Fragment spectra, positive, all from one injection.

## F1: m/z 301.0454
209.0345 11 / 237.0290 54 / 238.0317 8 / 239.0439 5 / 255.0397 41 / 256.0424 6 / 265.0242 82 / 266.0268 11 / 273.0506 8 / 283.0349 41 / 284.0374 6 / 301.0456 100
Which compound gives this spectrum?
C14H9N2O6+; most likely C14H8N2O6 as [M+H]+. No structure assigned. Estimated probability 0.99. It comes off at 200 s.
Peaks: 239.0439: C13H7N2O3+ | 255.0397: C13H7N2O4+ | 273.0506: C13H9N2O5+ | 301.0456: precursor
Chance of each structure for C14H8N2O6 [M+H]+: Cinnabarinic acid, Nc1c(C(=O)O)c2nc3c(C(=O)O)cccc3oc-2cc1=O: 0.30 | 4,9-dihydroxyphenazine-1,6-dicarboxylic acid, O=C(O)c1ccc(O)c2nc3c(C(=O)O)ccc(O)c3nc12: 0.15 | O=C(O)c1c[nH]c2c3c(ccc2c1=O)C(=O)C(C(=O)O)C=N3: 0.09 | 1,4-dihydroxyphenazine-2,3-dicarboxylic acid, O=C(O)c1c(C(=O)O)c(O)c2nc3ccccc3nc2c1O: 0.07 | O=C(O)c1c[nH]c2c(ccc3[nH]cc(C(=O)O)c(=O)c32)c1=O: 0.06 | not listed: 0.33

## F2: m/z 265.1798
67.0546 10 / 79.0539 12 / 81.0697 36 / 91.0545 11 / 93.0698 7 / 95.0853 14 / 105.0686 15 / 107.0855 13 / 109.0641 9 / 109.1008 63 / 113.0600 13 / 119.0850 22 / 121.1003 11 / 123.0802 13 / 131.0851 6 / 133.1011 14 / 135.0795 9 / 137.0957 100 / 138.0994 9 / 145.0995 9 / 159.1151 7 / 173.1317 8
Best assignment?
Ion formula C16H25O3+; adduct and structure open. Estimated probability 0.99. It comes off at 226 s.
Peaks: 67.0546: C5H7+ | 79.0539: C6H7+ | 81.0697: C6H9+ | 91.0545: C7H7+ | 93.0698: C7H9+ | 95.0853: C7H11+ | 107.0855: C8H11+ | 109.0641: C7H9O+ | 109.1008: C8H13+ | 113.0600: C6H9O2+ | 119.0850: C9H11+ | 121.1003: C9H13+ | 131.0851: C10H11+ | 133.1011: C10H13+ | 135.0795: C9H11O+ | 137.0957: C9H13O+ | 173.1317: C13H17+

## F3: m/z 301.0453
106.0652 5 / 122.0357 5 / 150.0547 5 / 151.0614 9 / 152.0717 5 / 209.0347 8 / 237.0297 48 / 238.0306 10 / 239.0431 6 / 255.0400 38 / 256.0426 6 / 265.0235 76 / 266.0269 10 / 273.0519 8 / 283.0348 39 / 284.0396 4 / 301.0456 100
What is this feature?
C14H9N2O6+; most likely C14H8N2O6 as [M+H]+. No structure assigned. Estimated probability 0.97. It comes off at 271 s.
Peaks: 255.0400: C13H7N2O4+ | 301.0456: precursor
Chance of each structure for C14H8N2O6 [M+H]+: Cinnabarinic acid, Nc1c(C(=O)O)c2nc3c(C(=O)O)cccc3oc-2cc1=O: 0.30 | 4,9-dihydroxyphenazine-1,6-dicarboxylic acid, O=C(O)c1ccc(O)c2nc3c(C(=O)O)ccc(O)c3nc12: 0.15 | O=C(O)c1c[nH]c2c3c(ccc2c1=O)C(=O)C(C(=O)O)C=N3: 0.09 | 1,4-dihydroxyphenazine-2,3-dicarboxylic acid, O=C(O)c1c(C(=O)O)c(O)c2nc3ccccc3nc2c1O: 0.07 | O=C(O)c1c[nH]c2c(ccc3[nH]cc(C(=O)O)c(=O)c32)c1=O: 0.06 | not listed: 0.33

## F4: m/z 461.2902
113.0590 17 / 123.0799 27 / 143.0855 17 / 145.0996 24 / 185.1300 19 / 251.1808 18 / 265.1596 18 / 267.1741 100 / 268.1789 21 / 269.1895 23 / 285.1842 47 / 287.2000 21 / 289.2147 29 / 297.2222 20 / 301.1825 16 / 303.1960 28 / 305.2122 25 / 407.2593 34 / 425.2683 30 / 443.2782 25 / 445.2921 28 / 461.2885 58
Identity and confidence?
Ion formula C27H41O6+; adduct and structure open. Estimated probability 0.99. It comes off at 217 s.
Peaks: 113.0590: C6H9O2+ | 143.0855: C11H11+ | 267.1741: C19H23O+ | 269.1895: C19H25O+ | 285.1842: C19H25O2+ | 287.2000: C19H27O2+ | 289.2147: C19H29O2+ | 425.2683: C27H37O4+ | 443.2782: C27H39O5+ | 461.2885: precursor

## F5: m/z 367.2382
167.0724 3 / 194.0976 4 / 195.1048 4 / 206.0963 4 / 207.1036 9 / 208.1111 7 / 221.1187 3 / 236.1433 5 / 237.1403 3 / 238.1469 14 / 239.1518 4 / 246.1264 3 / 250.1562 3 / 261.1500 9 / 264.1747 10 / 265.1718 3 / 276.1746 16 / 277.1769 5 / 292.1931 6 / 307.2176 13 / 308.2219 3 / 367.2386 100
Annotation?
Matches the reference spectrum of Fumigaclavine C. Formula C23H30N2O2, ion [M+H]+, structure C=CC(C)(C)c1[nH]c2cccc3c2c1CC1C3C(OC(C)=O)C(C)CN1C. It comes off at 209 s.
Peaks: 167.0724: C12H9N+• | 195.1048: C14H13N+• | 206.0963: C15H12N+ | 207.1036: C15H13N+• | 208.1111: C15H14N+ | 221.1187: C16H15N+• | 236.1433: C17H18N+ | 261.1500: C19H19N+• | 264.1747: C19H22N+ | 276.1746: C20H22N+ | 292.1931: C20H24N2+• | 367.2386: precursor

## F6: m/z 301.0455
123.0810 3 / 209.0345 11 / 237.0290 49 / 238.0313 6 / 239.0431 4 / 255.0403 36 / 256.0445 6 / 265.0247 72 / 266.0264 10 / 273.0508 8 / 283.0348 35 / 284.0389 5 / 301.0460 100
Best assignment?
C14H9N2O6+; most likely C14H8N2O6 as [M+H]+. No structure assigned. Estimated probability 0.99. It comes off at 269 s.
Peaks: 255.0403: C13H7N2O4+ | 273.0508: C13H9N2O5+ | 301.0460: precursor
Chance of each structure for C14H8N2O6 [M+H]+: Cinnabarinic acid, Nc1c(C(=O)O)c2nc3c(C(=O)O)cccc3oc-2cc1=O: 0.30 | 4,9-dihydroxyphenazine-1,6-dicarboxylic acid, O=C(O)c1ccc(O)c2nc3c(C(=O)O)ccc(O)c3nc12: 0.15 | O=C(O)c1c[nH]c2c3c(ccc2c1=O)C(=O)C(C(=O)O)C=N3: 0.09 | 1,4-dihydroxyphenazine-2,3-dicarboxylic acid, O=C(O)c1c(C(=O)O)c(O)c2nc3ccccc3nc2c1O: 0.07 | O=C(O)c1c[nH]c2c(ccc3[nH]cc(C(=O)O)c(=O)c32)c1=O: 0.06 | not listed: 0.33

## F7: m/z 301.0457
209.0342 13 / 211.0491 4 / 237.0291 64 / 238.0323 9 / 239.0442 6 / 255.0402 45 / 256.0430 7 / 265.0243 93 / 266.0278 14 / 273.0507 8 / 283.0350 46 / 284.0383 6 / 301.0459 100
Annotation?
Ion formula C14H9N2O6+; adduct and structure open. Estimated probability 1.00. It comes off at 196 s.
Peaks: 211.0491: C12H7N2O2+ | 239.0442: C13H7N2O3+ | 255.0402: C13H7N2O4+ | 273.0507: C13H9N2O5+ | 301.0459: precursor

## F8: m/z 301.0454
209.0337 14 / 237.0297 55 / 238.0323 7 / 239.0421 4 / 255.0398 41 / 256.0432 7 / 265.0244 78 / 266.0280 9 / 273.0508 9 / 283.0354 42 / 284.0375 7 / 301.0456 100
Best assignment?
C14H9N2O6+; most likely C14H8N2O6 as [M+H]+. No structure assigned. Estimated probability 0.99. It comes off at 238 s.
Peaks: 255.0398: C13H7N2O4+ | 273.0508: C13H9N2O5+ | 301.0456: precursor
Chance of each structure for C14H8N2O6 [M+H]+: Cinnabarinic acid, Nc1c(C(=O)O)c2nc3c(C(=O)O)cccc3oc-2cc1=O: 0.30 | 4,9-dihydroxyphenazine-1,6-dicarboxylic acid, O=C(O)c1ccc(O)c2nc3c(C(=O)O)ccc(O)c3nc12: 0.15 | O=C(O)c1c[nH]c2c3c(ccc2c1=O)C(=O)C(C(=O)O)C=N3: 0.09 | 1,4-dihydroxyphenazine-2,3-dicarboxylic acid, O=C(O)c1c(C(=O)O)c(O)c2nc3ccccc3nc2c1O: 0.07 | O=C(O)c1c[nH]c2c(ccc3[nH]cc(C(=O)O)c(=O)c32)c1=O: 0.06 | not listed: 0.33

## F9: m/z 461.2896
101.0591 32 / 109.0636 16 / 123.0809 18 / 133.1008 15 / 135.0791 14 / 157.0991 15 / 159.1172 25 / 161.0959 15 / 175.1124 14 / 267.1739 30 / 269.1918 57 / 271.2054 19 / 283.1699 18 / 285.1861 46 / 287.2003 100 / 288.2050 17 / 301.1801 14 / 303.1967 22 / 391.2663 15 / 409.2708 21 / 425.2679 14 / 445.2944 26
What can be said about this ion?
Ion formula C27H41O6+; adduct and structure open. Estimated probability 0.97. It comes off at 226 s.
Peaks: 101.0591: C5H9O2+ | 109.0636: C7H9O+ | 133.1008: C10H13+ | 159.1172: C12H15+ | 161.0959: C11H13O+ | 267.1739: C19H23O+ | 271.2054: C19H27O+ | 287.2003: C19H27O2+ | 301.1801: C19H25O3+ | 425.2679: C27H37O4+
Chance of each structure for C27H40O6 [M+H]+: C=C1COC2(OC3CC4C5CC=C6CC(O)CC(O)C6(C)C5CCC4(C)C3C2C)C(O)C1O: 0.14 | CC1COC2(OC3CC4C5CC(=O)C6CC(O)C(O)CC6(C)C5CCC4(C)C3C2C)C(=O)C1: 0.06 | not listed: 0.80

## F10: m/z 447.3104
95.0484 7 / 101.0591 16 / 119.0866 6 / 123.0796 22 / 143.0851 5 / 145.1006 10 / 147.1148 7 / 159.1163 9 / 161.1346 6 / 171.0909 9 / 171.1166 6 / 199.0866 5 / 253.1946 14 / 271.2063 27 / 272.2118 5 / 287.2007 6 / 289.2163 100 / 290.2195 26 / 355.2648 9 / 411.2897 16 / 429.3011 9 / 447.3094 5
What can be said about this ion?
Ion formula C27H43O5+; adduct and structure open. Class: Steroids and steroid derivatives. Estimated probability 0.99. It comes off at 216 s.
Peaks: 95.0484: C6H7O+ | 101.0591: C5H9O2+ | 143.0851: C11H11+ | 145.1006: C11H13+ | 159.1163: C12H15+ | 171.1166: C13H15+ | 253.1946: C19H25+ | 287.2007: C19H27O2+ | 289.2163: C19H29O2+ | 411.2897: C27H39O3+ | 447.3094: precursor

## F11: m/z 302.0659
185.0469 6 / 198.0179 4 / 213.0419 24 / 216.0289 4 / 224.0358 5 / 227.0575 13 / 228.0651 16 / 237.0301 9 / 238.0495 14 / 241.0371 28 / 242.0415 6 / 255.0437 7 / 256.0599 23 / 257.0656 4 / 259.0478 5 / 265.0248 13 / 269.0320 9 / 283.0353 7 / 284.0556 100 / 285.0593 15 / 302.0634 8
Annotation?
C15H12NO6+ fits the precursor and fragments; [M+H]+ of C15H11NO6. Structure not assigned. It comes off at 206 s.
Peaks: 213.0419: C12H7NO3+• | 216.0289: C11H6NO4+ | 227.0575: C13H9NO3+• | 228.0651: C13H10NO3+ | 238.0495: C14H8NO3+ | 241.0371: C13H7NO4+• | 256.0599: C14H10NO4+ | 284.0556: C15H10NO5+ | 302.0634: precursor

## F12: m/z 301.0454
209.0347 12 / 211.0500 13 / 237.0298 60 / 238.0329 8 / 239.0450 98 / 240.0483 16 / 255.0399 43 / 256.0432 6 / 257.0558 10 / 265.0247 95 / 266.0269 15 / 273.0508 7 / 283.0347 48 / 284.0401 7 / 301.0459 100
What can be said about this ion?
C14H9N2O6+; most likely C14H8N2O6 as [M+H]+. No structure assigned. Estimated probability 0.96. It comes off at 211 s.
Peaks: 211.0500: C12H7N2O2+ | 239.0450: C13H7N2O3+ | 255.0399: C13H7N2O4+ | 257.0558: C13H9N2O4+ | 273.0508: C13H9N2O5+ | 301.0459: precursor
Chance of each structure for C14H8N2O6 [M+H]+: Cinnabarinic acid, Nc1c(C(=O)O)c2nc3c(C(=O)O)cccc3oc-2cc1=O: 0.30 | 4,9-dihydroxyphenazine-1,6-dicarboxylic acid, O=C(O)c1ccc(O)c2nc3c(C(=O)O)ccc(O)c3nc12: 0.15 | O=C(O)c1c[nH]c2c3c(ccc2c1=O)C(=O)C(C(=O)O)C=N3: 0.09 | 1,4-dihydroxyphenazine-2,3-dicarboxylic acid, O=C(O)c1c(C(=O)O)c(O)c2nc3ccccc3nc2c1O: 0.07 | O=C(O)c1c[nH]c2c(ccc3[nH]cc(C(=O)O)c(=O)c32)c1=O: 0.06 | not listed: 0.33

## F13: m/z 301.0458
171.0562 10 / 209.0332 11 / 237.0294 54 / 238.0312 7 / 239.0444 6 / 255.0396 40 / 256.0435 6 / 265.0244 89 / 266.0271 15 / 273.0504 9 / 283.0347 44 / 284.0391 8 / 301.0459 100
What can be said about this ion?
C14H9N2O6+; most likely C14H8N2O6 as [M+H]+. No structure assigned. Estimated probability 0.99. It comes off at 234 s.
Peaks: 239.0444: C13H7N2O3+ | 255.0396: C13H7N2O4+ | 273.0504: C13H9N2O5+ | 301.0459: precursor
Chance of each structure for C14H8N2O6 [M+H]+: Cinnabarinic acid, Nc1c(C(=O)O)c2nc3c(C(=O)O)cccc3oc-2cc1=O: 0.30 | 4,9-dihydroxyphenazine-1,6-dicarboxylic acid, O=C(O)c1ccc(O)c2nc3c(C(=O)O)ccc(O)c3nc12: 0.15 | O=C(O)c1c[nH]c2c3c(ccc2c1=O)C(=O)C(C(=O)O)C=N3: 0.09 | 1,4-dihydroxyphenazine-2,3-dicarboxylic acid, O=C(O)c1c(C(=O)O)c(O)c2nc3ccccc3nc2c1O: 0.07 | O=C(O)c1c[nH]c2c(ccc3[nH]cc(C(=O)O)c(=O)c32)c1=O: 0.06 | not listed: 0.33

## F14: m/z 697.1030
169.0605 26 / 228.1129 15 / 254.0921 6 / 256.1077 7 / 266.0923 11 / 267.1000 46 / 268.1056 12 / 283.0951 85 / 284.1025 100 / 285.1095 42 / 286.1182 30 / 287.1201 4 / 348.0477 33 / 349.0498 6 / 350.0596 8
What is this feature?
Level 3: C30H28N6O6S4 | [M+H]+ | Chaetocin or isomer | CN1C(=O)C23CC4(C56CC78SSC(CO)(C(=O)N7C5Nc5ccccc56)N(C)C8=O)c5ccccc5NC4N2C(=O)C1(CO)SS3. (Organoheterocyclic compounds > Indoles and derivatives). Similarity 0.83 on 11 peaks. It comes off at 254 s.

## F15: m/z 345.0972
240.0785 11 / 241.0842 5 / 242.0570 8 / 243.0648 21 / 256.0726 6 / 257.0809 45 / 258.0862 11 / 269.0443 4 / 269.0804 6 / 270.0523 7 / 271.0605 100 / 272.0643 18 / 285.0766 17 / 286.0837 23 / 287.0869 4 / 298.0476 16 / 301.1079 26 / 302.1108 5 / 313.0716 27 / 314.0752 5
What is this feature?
Neutral formula C18H16O7 ([M+H]+); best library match Trypacidin, SMILES COC(=O)C1=CC(=O)C=C(OC)C12Oc1cc(C)cc(OC)c1C2=O. (Organoheterocyclic compounds / Benzofurans). It comes off at 241 s.
Peaks: 240.0785: C15H12O3+• | 243.0648: C14H11O4+ | 257.0809: C15H13O4+ | 269.0443: C15H9O5+ | 269.0804: C16H13O4+ | 271.0605: C15H11O5+ | 286.0837: C16H14O5+• | 298.0476: C16H10O6+•

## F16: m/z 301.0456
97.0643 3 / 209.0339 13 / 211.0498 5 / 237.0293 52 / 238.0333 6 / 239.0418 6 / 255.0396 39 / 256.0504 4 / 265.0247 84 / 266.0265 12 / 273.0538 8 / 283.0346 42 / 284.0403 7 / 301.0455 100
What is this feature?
C14H9N2O6+; most likely C14H8N2O6 as [M+H]+. No structure assigned. Estimated probability 0.98. It comes off at 275 s.
Peaks: 211.0498: C12H7N2O2+ | 255.0396: C13H7N2O4+ | 301.0455: precursor
Chance of each structure for C14H8N2O6 [M+H]+: Cinnabarinic acid, Nc1c(C(=O)O)c2nc3c(C(=O)O)cccc3oc-2cc1=O: 0.30 | 4,9-dihydroxyphenazine-1,6-dicarboxylic acid, O=C(O)c1ccc(O)c2nc3c(C(=O)O)ccc(O)c3nc12: 0.15 | O=C(O)c1c[nH]c2c3c(ccc2c1=O)C(=O)C(C(=O)O)C=N3: 0.09 | 1,4-dihydroxyphenazine-2,3-dicarboxylic acid, O=C(O)c1c(C(=O)O)c(O)c2nc3ccccc3nc2c1O: 0.07 | O=C(O)c1c[nH]c2c(ccc3[nH]cc(C(=O)O)c(=O)c32)c1=O: 0.06 | not listed: 0.33

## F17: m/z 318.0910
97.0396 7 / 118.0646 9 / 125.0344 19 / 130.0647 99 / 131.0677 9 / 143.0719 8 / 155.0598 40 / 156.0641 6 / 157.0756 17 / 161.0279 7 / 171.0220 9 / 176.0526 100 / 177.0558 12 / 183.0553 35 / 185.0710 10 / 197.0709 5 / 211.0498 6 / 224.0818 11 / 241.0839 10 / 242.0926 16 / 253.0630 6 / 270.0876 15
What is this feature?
C15H16N3O3S+; most likely C15H15N3O3S as [M+H]+. No structure assigned. Estimated probability 0.98. It comes off at 181 s.
Peaks: 97.0396: C4H5N2O+ | 118.0646: C8H8N+ | 125.0344: C5H5N2O2+ | 130.0647: C9H8N+ | 155.0598: C10H7N2+ | 157.0756: C10H9N2+ | 176.0526: C10H10NS+ | 183.0553: C11H7N2O+ | 185.0710: C11H9N2O+ | 197.0709: C12H9N2O+ | 211.0498: C12H7N2O2+ | 224.0818: C13H10N3O+ | 241.0839: C13H11N3O2+• | 242.0926: C13H12N3O2+ | 253.0630: C11H13N2O3S+ | 270.0876: C14H12N3O3+

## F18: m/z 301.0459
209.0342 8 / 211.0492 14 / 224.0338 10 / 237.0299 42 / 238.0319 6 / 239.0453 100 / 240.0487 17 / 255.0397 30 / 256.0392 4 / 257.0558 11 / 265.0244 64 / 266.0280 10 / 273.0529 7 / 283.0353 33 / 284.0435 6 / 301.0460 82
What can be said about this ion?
C14H9N2O6+; most likely C14H8N2O6 as [M+H]+. No structure assigned. Estimated probability 0.95. It comes off at 213 s.
Peaks: 211.0492: C12H7N2O2+ | 239.0453: C13H7N2O3+ | 255.0397: C13H7N2O4+ | 257.0558: C13H9N2O4+ | 301.0460: precursor
Chance of each structure for C14H8N2O6 [M+H]+: Cinnabarinic acid, Nc1c(C(=O)O)c2nc3c(C(=O)O)cccc3oc-2cc1=O: 0.30 | 4,9-dihydroxyphenazine-1,6-dicarboxylic acid, O=C(O)c1ccc(O)c2nc3c(C(=O)O)ccc(O)c3nc12: 0.15 | O=C(O)c1c[nH]c2c3c(ccc2c1=O)C(=O)C(C(=O)O)C=N3: 0.09 | 1,4-dihydroxyphenazine-2,3-dicarboxylic acid, O=C(O)c1c(C(=O)O)c(O)c2nc3ccccc3nc2c1O: 0.07 | O=C(O)c1c[nH]c2c(ccc3[nH]cc(C(=O)O)c(=O)c32)c1=O: 0.06 | not listed: 0.33

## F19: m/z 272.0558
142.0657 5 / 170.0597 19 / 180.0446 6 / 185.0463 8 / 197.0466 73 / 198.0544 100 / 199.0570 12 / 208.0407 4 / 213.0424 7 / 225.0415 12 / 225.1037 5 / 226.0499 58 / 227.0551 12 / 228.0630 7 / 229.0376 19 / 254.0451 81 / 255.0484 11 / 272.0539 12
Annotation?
C14H10NO5+; most likely C14H9NO5 as [M+H]+. No structure assigned. Estimated probability 0.94. It comes off at 198 s.
Peaks: 142.0657: C10H8N+ | 170.0597: C11H8NO+ | 197.0466: C12H7NO2+• | 198.0544: C12H8NO2+ | 225.0415: C13H7NO3+• | 226.0499: C13H8NO3+ | 254.0451: C14H8NO4+ | 272.0539: precursor

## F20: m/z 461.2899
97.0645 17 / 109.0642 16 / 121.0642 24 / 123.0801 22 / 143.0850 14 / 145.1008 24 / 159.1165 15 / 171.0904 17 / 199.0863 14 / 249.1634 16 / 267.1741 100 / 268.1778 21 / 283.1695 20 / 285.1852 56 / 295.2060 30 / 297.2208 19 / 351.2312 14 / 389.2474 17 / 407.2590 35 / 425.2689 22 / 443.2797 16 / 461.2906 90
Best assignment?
Ion formula C27H41O6+; adduct and structure open. Estimated probability 0.99. It comes off at 213 s.
Peaks: 97.0645: C6H9O+ | 109.0642: C7H9O+ | 121.0642: C8H9O+ | 143.0850: C11H11+ | 145.1008: C11H13+ | 159.1165: C12H15+ | 249.1634: C19H21+ | 267.1741: C19H23O+ | 283.1695: C19H23O2+ | 285.1852: C19H25O2+ | 295.2060: C21H27O+ | 297.2208: C21H29O+ | 351.2312: C24H31O2+ | 389.2474: C27H33O2+ | 425.2689: C27H37O4+ | 443.2797: C27H39O5+ | 461.2906: precursor

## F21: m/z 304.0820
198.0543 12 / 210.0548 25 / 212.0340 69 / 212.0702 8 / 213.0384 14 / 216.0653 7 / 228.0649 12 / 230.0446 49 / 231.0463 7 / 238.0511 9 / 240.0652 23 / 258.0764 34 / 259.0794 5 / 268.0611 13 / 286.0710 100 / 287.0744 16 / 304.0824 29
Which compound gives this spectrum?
C15H14NO6+; most likely C15H13NO6 as [M+H]+. No structure assigned. Estimated probability 0.97. It comes off at 189 s.
Peaks: 198.0543: C12H8NO2+ | 210.0548: C13H8NO2+ | 212.0702: C13H10NO2+ | 216.0653: C12H10NO3+ | 228.0649: C13H10NO3+ | 230.0446: C12H8NO4+ | 240.0652: C14H10NO3+ | 258.0764: C14H12NO4+ | 286.0710: C15H12NO5+ | 304.0824: precursor

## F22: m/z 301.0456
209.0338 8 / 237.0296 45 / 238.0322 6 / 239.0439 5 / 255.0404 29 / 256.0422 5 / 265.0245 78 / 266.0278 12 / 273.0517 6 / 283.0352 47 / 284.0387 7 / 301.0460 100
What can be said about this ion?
C14H9N2O6+; most likely C14H8N2O6 as [M+H]+. No structure assigned. Estimated probability 0.99. It comes off at 193 s.
Peaks: 239.0439: C13H7N2O3+ | 255.0404: C13H7N2O4+ | 301.0460: precursor
Chance of each structure for C14H8N2O6 [M+H]+: Cinnabarinic acid, Nc1c(C(=O)O)c2nc3c(C(=O)O)cccc3oc-2cc1=O: 0.30 | 4,9-dihydroxyphenazine-1,6-dicarboxylic acid, O=C(O)c1ccc(O)c2nc3c(C(=O)O)ccc(O)c3nc12: 0.15 | O=C(O)c1c[nH]c2c3c(ccc2c1=O)C(=O)C(C(=O)O)C=N3: 0.09 | 1,4-dihydroxyphenazine-2,3-dicarboxylic acid, O=C(O)c1c(C(=O)O)c(O)c2nc3ccccc3nc2c1O: 0.07 | O=C(O)c1c[nH]c2c(ccc3[nH]cc(C(=O)O)c(=O)c32)c1=O: 0.06 | not listed: 0.33

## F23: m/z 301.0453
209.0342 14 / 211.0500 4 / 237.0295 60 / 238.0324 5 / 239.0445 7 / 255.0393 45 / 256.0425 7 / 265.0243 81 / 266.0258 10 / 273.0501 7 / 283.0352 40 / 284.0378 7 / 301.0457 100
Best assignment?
C14H9N2O6+; most likely C14H8N2O6 as [M+H]+. No structure assigned. Estimated probability 0.99. It comes off at 236 s.
Peaks: 211.0500: C12H7N2O2+ | 239.0445: C13H7N2O3+ | 255.0393: C13H7N2O4+ | 273.0501: C13H9N2O5+ | 301.0457: precursor
Chance of each structure for C14H8N2O6 [M+H]+: Cinnabarinic acid, Nc1c(C(=O)O)c2nc3c(C(=O)O)cccc3oc-2cc1=O: 0.30 | 4,9-dihydroxyphenazine-1,6-dicarboxylic acid, O=C(O)c1ccc(O)c2nc3c(C(=O)O)ccc(O)c3nc12: 0.15 | O=C(O)c1c[nH]c2c3c(ccc2c1=O)C(=O)C(C(=O)O)C=N3: 0.09 | 1,4-dihydroxyphenazine-2,3-dicarboxylic acid, O=C(O)c1c(C(=O)O)c(O)c2nc3ccccc3nc2c1O: 0.07 | O=C(O)c1c[nH]c2c(ccc3[nH]cc(C(=O)O)c(=O)c32)c1=O: 0.06 | not listed: 0.33

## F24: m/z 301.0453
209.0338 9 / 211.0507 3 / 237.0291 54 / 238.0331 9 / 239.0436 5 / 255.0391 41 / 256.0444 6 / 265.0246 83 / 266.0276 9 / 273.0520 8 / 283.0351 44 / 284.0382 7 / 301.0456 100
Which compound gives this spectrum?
C14H9N2O6+; most likely C14H8N2O6 as [M+H]+. No structure assigned. Estimated probability 0.99. It comes off at 230 s.
Peaks: 211.0507: C12H7N2O2+ | 239.0436: C13H7N2O3+ | 255.0391: C13H7N2O4+ | 301.0456: precursor
Chance of each structure for C14H8N2O6 [M+H]+: Cinnabarinic acid, Nc1c(C(=O)O)c2nc3c(C(=O)O)cccc3oc-2cc1=O: 0.30 | 4,9-dihydroxyphenazine-1,6-dicarboxylic acid, O=C(O)c1ccc(O)c2nc3c(C(=O)O)ccc(O)c3nc12: 0.15 | O=C(O)c1c[nH]c2c3c(ccc2c1=O)C(=O)C(C(=O)O)C=N3: 0.09 | 1,4-dihydroxyphenazine-2,3-dicarboxylic acid, O=C(O)c1c(C(=O)O)c(O)c2nc3ccccc3nc2c1O: 0.07 | O=C(O)c1c[nH]c2c(ccc3[nH]cc(C(=O)O)c(=O)c32)c1=O: 0.06 | not listed: 0.33

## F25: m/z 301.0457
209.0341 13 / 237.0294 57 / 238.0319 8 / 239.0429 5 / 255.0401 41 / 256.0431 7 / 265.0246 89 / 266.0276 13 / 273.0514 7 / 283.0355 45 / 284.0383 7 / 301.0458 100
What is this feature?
C14H9N2O6+; most likely C14H8N2O6 as [M+H]+. No structure assigned. Estimated probability 0.99. It comes off at 198 s.
Peaks: 255.0401: C13H7N2O4+ | 301.0458: precursor
Chance of each structure for C14H8N2O6 [M+H]+: Cinnabarinic acid, Nc1c(C(=O)O)c2nc3c(C(=O)O)cccc3oc-2cc1=O: 0.30 | 4,9-dihydroxyphenazine-1,6-dicarboxylic acid, O=C(O)c1ccc(O)c2nc3c(C(=O)O)ccc(O)c3nc12: 0.15 | O=C(O)c1c[nH]c2c3c(ccc2c1=O)C(=O)C(C(=O)O)C=N3: 0.09 | 1,4-dihydroxyphenazine-2,3-dicarboxylic acid, O=C(O)c1c(C(=O)O)c(O)c2nc3ccccc3nc2c1O: 0.07 | O=C(O)c1c[nH]c2c(ccc3[nH]cc(C(=O)O)c(=O)c32)c1=O: 0.06 | not listed: 0.33

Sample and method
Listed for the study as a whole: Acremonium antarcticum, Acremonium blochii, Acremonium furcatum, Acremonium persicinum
Instrument: impact HD
Preparation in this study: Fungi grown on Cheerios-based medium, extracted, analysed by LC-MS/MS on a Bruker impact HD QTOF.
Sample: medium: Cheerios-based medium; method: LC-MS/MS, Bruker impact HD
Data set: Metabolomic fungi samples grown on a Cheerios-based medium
